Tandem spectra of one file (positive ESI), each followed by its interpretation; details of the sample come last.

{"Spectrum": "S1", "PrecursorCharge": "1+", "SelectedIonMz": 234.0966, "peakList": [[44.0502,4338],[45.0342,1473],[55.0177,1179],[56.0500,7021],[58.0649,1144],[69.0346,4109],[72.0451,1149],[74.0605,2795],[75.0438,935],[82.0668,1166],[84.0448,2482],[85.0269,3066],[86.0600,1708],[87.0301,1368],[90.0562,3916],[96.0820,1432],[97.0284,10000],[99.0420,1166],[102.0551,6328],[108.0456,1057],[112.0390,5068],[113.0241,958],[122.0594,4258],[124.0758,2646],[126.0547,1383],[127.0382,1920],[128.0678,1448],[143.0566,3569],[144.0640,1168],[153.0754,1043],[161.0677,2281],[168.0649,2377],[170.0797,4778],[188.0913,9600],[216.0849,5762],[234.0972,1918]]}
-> The ion is C9H16NO6+. Class: Carboxylic acids and derivatives. RT = 2156 s.
Peak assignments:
- 234.0972 = C9H16NO6+ precursor
- 188.0913 = C8H14NO4+ loss of CH2O2
- 168.0649 = C8H10NO3+ loss of CH6O3
- 153.0754 = C5H13O5+ loss of C4H3NO
- 127.0382 = C6H7O3+
- 126.0547 = C6H8NO2+
- 124.0758 = C7H10NO+
- 122.0594 = C7H8NO+
- 113.0241 = C5H5O3+
- 112.0390 = C5H6NO2+
- 108.0456 = C6H6NO+
- 102.0551 = C4H8NO2+
- 97.0284 = C5H5O2+
- 86.0600 = C4H8NO+
- 84.0448 = C4H6NO+
- 75.0438 = C3H7O2+
- 74.0605 = C3H8NO+
- 72.0451 = C3H6NO+
- 69.0346 = C4H5O+
- 58.0649 = C3H8N+
- 56.0500 = C3H6N+
- 55.0177 = C3H3O+
- 45.0342 = C2H5O+
- 44.0502 = C2H6N+

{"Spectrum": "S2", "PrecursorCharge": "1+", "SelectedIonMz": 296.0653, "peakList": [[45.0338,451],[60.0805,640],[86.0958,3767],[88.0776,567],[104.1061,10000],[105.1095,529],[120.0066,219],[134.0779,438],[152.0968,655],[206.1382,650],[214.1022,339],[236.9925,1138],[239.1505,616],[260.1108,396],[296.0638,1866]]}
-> Glycero-3-phosphocholine, C[N+](C)(C)CCOP(=O)([O-])OCC(O)CO; C8H20NO6P, [M+K]+. No standard was run. Class: Glycerophospholipids. RT = 2032 s.
Chance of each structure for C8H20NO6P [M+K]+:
- Glycero-3-phosphocholine, C[N+](C)(C)CCOP(=O)([O-])OCC(O)CO 0.92
- other 0.08
Peak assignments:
- 296.0638 = C8H20KNO6P+ precursor
- 236.9925 = C5H11KO6P+ from *CCOP(=O)([O-])OCC(O)CO
- 104.1061 = C5H14NO+ choline
- 86.0958 = C5H12N+
- 60.0805 = C3H10N+ protonated trimethylamine
- 45.0338 = C2H5O+

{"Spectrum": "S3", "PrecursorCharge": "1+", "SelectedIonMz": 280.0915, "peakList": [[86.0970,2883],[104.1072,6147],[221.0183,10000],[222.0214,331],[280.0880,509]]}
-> Glycero-3-phosphocholine, C[N+](C)(C)CCOP(=O)([O-])OCC(O)CO; C8H20NO6P, [M+Na]+. No standard was run. Class: Glycerophospholipids. RT = 2057 s.
Chance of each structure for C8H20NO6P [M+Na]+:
- Glycero-3-phosphocholine, C[N+](C)(C)CCOP(=O)([O-])OCC(O)CO 0.98
- other 0.02
Peak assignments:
- 221.0183 = C5H11NaO6P+ from *CCOP(=O)([O-])OCC(O)CO
- 104.1072 = C5H14NO+ choline
- 86.0970 = C5H12N+

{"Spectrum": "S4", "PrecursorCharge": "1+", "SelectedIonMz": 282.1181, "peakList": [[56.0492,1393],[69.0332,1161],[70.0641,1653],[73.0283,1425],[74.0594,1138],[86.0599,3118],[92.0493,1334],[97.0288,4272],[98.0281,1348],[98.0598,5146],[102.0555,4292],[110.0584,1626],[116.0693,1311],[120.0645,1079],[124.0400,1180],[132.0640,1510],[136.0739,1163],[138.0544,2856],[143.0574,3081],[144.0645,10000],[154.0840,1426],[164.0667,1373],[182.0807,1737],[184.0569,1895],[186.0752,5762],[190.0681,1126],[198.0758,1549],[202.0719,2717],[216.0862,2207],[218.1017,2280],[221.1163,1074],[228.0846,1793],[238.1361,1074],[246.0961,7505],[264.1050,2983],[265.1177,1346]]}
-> Ion C10H20NO8+, likely [M+H]+ of C10H19NO8; structure open. RT = 2135 s.
Chance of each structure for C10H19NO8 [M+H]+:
- CC(O)C(NCC1(O)OCC(O)C(O)C1O)C(=O)O 0.09
- CC(O)C(NCC(=O)C(O)C(O)C(O)CO)C(=O)O 0.06
- CC(O)C(NC(C=O)C(O)C(O)C(O)CO)C(=O)O (in silico) 0.06
- N-(1-Deoxy-1-fructosyl)threonine, CC(O)C(NCC1(O)OC(CO)C(O)C1O)C(=O)O 0.04
- other 0.75
Peak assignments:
- 246.0961 = C10H16NO6+ loss of 2 H2O
- 218.1017 = C9H16NO5+ loss of CH2O2 + H2O
- 216.0862 = C9H14NO5+ loss of CH6O3
- 202.0719 = C8H12NO5+ loss of C2H8O3
- 198.0758 = C9H12NO4+ loss of CH8O4
- 186.0752 = C8H12NO4+ loss of C2H8O4
- 182.0807 = C9H12NO3+
- 144.0645 = C6H10NO3+
- 138.0544 = C7H8NO2+
- 124.0400 = C6H6NO2+
- 120.0645 = C4H10NO3+
- 102.0555 = C4H8NO2+
- 98.0598 = C5H8NO+
- 97.0288 = C5H5O2+
- 92.0493 = C6H6N+
- 86.0599 = C4H8NO+
- 74.0594 = C3H8NO+
- 73.0283 = C3H5O2+
- 70.0641 = C4H8N+
- 69.0332 = C4H5O+
- 56.0492 = C3H6N+

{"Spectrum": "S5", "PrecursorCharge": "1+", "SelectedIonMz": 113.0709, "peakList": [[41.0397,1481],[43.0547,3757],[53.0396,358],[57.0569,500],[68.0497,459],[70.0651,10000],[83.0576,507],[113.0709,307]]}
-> Ion C5H9N2O+, likely [M+H]+ of C5H8N2O; structure open. RT = 2140 s.
Peak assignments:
- 113.0709 = C5H9N2O+ precursor
- 70.0651 = C4H8N+ loss of HNCO
- 68.0497 = C4H6N+ loss of CH3NO
- 43.0547 = C3H7+ loss of C2H2N2O
- 41.0397 = C3H5+ loss of C2H4N2O

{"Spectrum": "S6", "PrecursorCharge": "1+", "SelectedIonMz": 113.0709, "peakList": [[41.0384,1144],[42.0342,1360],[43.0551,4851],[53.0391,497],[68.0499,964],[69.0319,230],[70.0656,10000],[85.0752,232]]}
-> Ion C5H9N2O+, likely [M+H]+ of C5H8N2O; structure open. RT = 2174 s.
Peak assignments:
- 70.0656 = C4H8N+ loss of HNCO
- 68.0499 = C4H6N+ loss of CH3NO
- 53.0391 = C4H5+ loss of CH4N2O
- 43.0551 = C3H7+ loss of C2H2N2O
- 42.0342 = C2H4N+ loss of C3H5NO
- 41.0384 = C3H5+ loss of C2H4N2O

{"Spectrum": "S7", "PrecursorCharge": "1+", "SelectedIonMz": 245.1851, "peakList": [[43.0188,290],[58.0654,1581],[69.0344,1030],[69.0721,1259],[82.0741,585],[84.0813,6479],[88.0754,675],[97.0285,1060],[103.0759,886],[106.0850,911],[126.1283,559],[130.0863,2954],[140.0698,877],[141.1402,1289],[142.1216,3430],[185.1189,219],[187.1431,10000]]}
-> Ion C12H25N2O3+, likely [M+H]+ of C12H24N2O3; structure open. Class: Carboxylic acids and derivatives. RT = 2090 s.
Chance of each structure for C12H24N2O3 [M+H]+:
- CC(=O)CC(C)(C)NCCCCC(N)C(=O)O (in silico) 0.13
- other 0.87
Peak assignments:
- 187.1431 = C9H19N2O2+ loss of C3H6O
- 142.1216 = C8H16NO+
- 130.0863 = C6H12NO2+
- 126.1283 = C8H16N+
- 103.0759 = C5H11O2+
- 97.0285 = C5H5O2+
- 88.0754 = C4H10NO+
- 84.0813 = C5H10N+
- 69.0344 = C4H5O+
- 58.0654 = C3H8N+

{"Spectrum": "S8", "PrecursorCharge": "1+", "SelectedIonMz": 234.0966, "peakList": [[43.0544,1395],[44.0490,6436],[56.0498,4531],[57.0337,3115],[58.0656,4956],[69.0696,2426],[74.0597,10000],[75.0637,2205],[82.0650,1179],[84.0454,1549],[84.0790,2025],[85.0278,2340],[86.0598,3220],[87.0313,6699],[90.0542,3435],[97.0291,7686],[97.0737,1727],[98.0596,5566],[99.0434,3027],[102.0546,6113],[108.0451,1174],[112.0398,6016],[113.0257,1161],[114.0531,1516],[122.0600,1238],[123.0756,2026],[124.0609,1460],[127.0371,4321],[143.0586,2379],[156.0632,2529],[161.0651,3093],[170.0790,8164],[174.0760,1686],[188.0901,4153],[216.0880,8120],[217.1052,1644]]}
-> The ion is C9H16NO6+. Class: Carboxylic acids and derivatives. RT = 2122 s.
Peak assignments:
- 216.0880 = C9H14NO5+ loss of H2O
- 174.0760 = C7H12NO4+ loss of C2H4O2
- 124.0609 = C3H10NO4+
- 122.0600 = C7H8NO+
- 112.0398 = C5H6NO2+
- 108.0451 = C6H6NO+
- 102.0546 = C4H8NO2+
- 99.0434 = C5H7O2+
- 98.0596 = C5H8NO+
- 97.0291 = C5H5O2+
- 90.0542 = C3H8NO2+
- 86.0598 = C4H8NO+
- 85.0278 = C4H5O2+
- 84.0454 = C4H6NO+
- 82.0650 = C5H8N+
- 74.0597 = C3H8NO+
- 69.0696 = C5H9+
- 58.0656 = C3H8N+
- 57.0337 = C3H5O+
- 56.0498 = C3H6N+
- 44.0490 = C2H6N+
- 43.0544 = C3H7+

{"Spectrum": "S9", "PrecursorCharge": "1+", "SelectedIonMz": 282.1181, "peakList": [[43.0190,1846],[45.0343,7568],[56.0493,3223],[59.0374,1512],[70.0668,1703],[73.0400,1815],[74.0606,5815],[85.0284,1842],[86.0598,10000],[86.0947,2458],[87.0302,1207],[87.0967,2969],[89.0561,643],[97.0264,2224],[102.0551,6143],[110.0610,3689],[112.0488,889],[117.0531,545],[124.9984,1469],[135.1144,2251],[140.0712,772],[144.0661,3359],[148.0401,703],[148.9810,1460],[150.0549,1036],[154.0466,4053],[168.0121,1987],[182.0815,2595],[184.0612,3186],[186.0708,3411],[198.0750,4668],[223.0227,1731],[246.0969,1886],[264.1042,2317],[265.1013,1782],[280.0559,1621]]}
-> Tentative composition C10H20NO8+. RT = 2100 s.
Chance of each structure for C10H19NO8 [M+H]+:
- O-(alpha-mannosyl)-threonine, CC(OC1OC(CO)C(O)C(O)C1O)C(N)C(=O)O 0.14
- CC(OCC1OC(O)C(O)C(O)C1O)C(N)C(=O)O 0.05
- CC(O)C(NCC(=O)C(O)C(O)C(O)CO)C(=O)O 0.05
- N-(1-Deoxy-1-fructosyl)threonine, CC(O)C(NCC1(O)OC(CO)C(O)C1O)C(=O)O 0.04
- other 0.72
Peak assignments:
- 246.0969 = C10H16NO6+ loss of 2 H2O
- 198.0750 = C9H12NO4+ loss of CH8O4
- 184.0612 = C8H10NO4+ loss of C2H10O4
- 182.0815 = C9H12NO3+
- 150.0549 = C8H8NO2+
- 148.0401 = C8H6NO2+
- 144.0661 = C6H10NO3+
- 140.0712 = C7H10NO2+
- 110.0610 = C6H8NO+
- 102.0551 = C4H8NO2+
- 86.0598 = C4H8NO+
- 85.0284 = C4H5O2+
- 74.0606 = C3H8NO+
- 56.0493 = C3H6N+
- 45.0343 = C2H5O+
- 43.0190 = C2H3O+

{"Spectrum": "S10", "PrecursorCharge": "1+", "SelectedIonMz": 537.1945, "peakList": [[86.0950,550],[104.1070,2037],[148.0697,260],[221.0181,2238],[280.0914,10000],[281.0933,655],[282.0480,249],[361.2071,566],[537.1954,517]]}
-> The ion is C16H40N2NaO12P2+. Class: Glycerophospholipids. RT = 2043 s.
Peak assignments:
- 537.1954 = C16H40N2NaO12P2+ precursor
- 280.0914 = C8H20NNaO6P+
- 104.1070 = C5H14NO+

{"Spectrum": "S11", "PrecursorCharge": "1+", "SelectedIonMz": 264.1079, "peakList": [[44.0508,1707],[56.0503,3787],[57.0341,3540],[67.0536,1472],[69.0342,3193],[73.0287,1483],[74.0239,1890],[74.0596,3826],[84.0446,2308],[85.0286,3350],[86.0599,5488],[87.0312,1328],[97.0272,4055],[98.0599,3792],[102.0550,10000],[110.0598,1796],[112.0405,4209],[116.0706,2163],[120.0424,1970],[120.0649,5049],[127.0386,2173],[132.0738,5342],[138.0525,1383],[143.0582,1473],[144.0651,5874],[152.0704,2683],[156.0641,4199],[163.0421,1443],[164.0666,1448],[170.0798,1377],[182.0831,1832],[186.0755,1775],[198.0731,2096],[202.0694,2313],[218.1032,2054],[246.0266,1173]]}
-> The ion is C10H18NO7+. RT = 2161 s.
Peak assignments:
- 218.1032 = C9H16NO5+ loss of CH2O2
- 186.0755 = C8H12NO4+ loss of C2H6O3
- 152.0704 = C8H10NO2+
- 144.0651 = C6H10NO3+
- 127.0386 = C6H7O3+
- 120.0649 = C4H10NO3+
- 116.0706 = C5H10NO2+
- 112.0405 = C5H6NO2+
- 110.0598 = C6H8NO+
- 102.0550 = C4H8NO2+
- 98.0599 = C5H8NO+
- 86.0599 = C4H8NO+
- 85.0286 = C4H5O2+
- 84.0446 = C4H6NO+
- 74.0596 = C3H8NO+
- 74.0239 = C2H4NO2+
- 73.0287 = C3H5O2+
- 69.0342 = C4H5O+
- 67.0536 = C5H7+
- 57.0341 = C3H5O+
- 56.0503 = C3H6N+

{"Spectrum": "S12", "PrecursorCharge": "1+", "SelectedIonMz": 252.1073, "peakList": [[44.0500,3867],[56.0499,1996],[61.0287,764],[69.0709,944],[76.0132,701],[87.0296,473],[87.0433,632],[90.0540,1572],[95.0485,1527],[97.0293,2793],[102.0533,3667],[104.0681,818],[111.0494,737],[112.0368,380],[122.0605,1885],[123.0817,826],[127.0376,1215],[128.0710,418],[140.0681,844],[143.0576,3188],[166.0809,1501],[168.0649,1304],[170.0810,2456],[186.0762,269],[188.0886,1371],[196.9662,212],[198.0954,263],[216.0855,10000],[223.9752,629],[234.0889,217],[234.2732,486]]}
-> Ion C9H18NO7+, likely [M+H]+ of C9H17NO7; structure open. Class: Carboxylic acids and derivatives. RT = 2147 s.
Peak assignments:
- 216.0855 = C9H14NO5+ loss of 2 H2O
- 170.0810 = C8H12NO3+ loss of CH6O4
- 168.0649 = C8H10NO3+ loss of CH8O4
- 128.0710 = C6H10NO2+
- 122.0605 = C7H8NO+
- 97.0293 = C5H5O2+
- 95.0485 = C6H7O+
- 90.0540 = C3H8NO2+
- 87.0433 = C4H7O2+
- 69.0709 = C5H9+
- 61.0287 = C2H5O2+
- 56.0499 = C3H6N+
- 44.0500 = C2H6N+

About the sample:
Organism or sample type: Homo sapiens
Mass spectrometer: 6545 Q-TOF LC/MS
Run details: dose: 20 uL injection
Dataset: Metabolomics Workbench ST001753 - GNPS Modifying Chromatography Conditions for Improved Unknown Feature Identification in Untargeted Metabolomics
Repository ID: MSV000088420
